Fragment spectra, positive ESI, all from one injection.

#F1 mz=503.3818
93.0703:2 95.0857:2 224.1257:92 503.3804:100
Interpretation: Not annotated. Energy setting: 27.5.

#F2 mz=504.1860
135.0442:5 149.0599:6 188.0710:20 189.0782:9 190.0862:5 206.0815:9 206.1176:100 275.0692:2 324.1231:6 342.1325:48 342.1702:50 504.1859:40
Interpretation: Best ion formula, uncertain: C25H30NO10+. Energy setting: 27.5.
Peaks:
  m/z 135.0442 C8H7O2+
  m/z 149.0599 C9H9O2+
  m/z 188.0710 C11H10NO2+
  m/z 190.0862 C11H12NO2+
  m/z 206.0815 C11H12NO3+
  m/z 206.1176 C12H16NO2+
  m/z 324.1231 C19H18NO4+
  m/z 342.1325 C19H20NO5+
  m/z 342.1702 C20H24NO4+
  m/z 504.1859 C25H30NO10+ (precursor)

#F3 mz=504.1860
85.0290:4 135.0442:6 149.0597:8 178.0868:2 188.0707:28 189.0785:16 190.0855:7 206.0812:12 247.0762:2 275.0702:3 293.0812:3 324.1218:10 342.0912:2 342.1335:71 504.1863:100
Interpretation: C25H30NO10+; most likely C25H29NO10 as [M+H]+. No structure assigned. Energy setting: 27.5.
Peaks:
  m/z 85.0290 C4H5O2+
  m/z 135.0442 C8H7O2+
  m/z 149.0597 C9H9O2+
  m/z 188.0707 C11H10NO2+
  m/z 189.0785 C11H11NO2+•
  m/z 190.0855 C11H12NO2+
  m/z 206.0812 C11H12NO3+
  m/z 275.0702 C18H11O3+
  m/z 293.0812 C18H13O4+
  m/z 324.1218 C16H20O7+•
  m/z 342.1335 C19H20NO5+
  m/z 504.1863 C25H30NO10+ (precursor)

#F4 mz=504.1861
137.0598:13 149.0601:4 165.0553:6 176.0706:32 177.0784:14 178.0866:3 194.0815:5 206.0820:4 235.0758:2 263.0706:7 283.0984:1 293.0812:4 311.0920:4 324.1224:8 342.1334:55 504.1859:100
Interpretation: C25H30NO10+; most likely C25H29NO10 as [M+H]+. No structure assigned. Energy setting: 27.5.
Peaks:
  m/z 137.0598 C8H9O2+
  m/z 149.0601 C9H9O2+
  m/z 165.0553 C9H9O3+
  m/z 176.0706 C10H10NO2+
  m/z 177.0784 C10H11NO2+•
  m/z 178.0866 C10H12NO2+
  m/z 194.0815 C10H12NO3+
  m/z 206.0820 C11H12NO3+
  m/z 263.0706 C17H11O3+
  m/z 293.0812 C18H13O4+
  m/z 311.0920 C18H15O5+
  m/z 324.1224 C19H18NO4+
  m/z 342.1334 C19H20NO5+
  m/z 504.1859 C25H30NO10+ (precursor)

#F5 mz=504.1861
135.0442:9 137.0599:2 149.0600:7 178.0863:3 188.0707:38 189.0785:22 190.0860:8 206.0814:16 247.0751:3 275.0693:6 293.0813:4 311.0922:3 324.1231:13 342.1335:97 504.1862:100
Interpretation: C25H30NO10+; most likely C25H29NO10 as [M+H]+. No structure assigned. Energy setting: 27.5.
Peaks:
  m/z 135.0442 C8H7O2+
  m/z 149.0600 C9H9O2+
  m/z 188.0707 C11H10NO2+
  m/z 189.0785 C11H11NO2+•
  m/z 190.0860 C11H12NO2+
  m/z 206.0814 C11H12NO3+
  m/z 293.0813 C18H13O4+
  m/z 324.1231 C19H18NO4+
  m/z 342.1335 C19H20NO5+
  m/z 504.1862 C25H30NO10+ (precursor)

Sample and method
Study organism: Coptis chinensis
Instrument: Q Exactive
Data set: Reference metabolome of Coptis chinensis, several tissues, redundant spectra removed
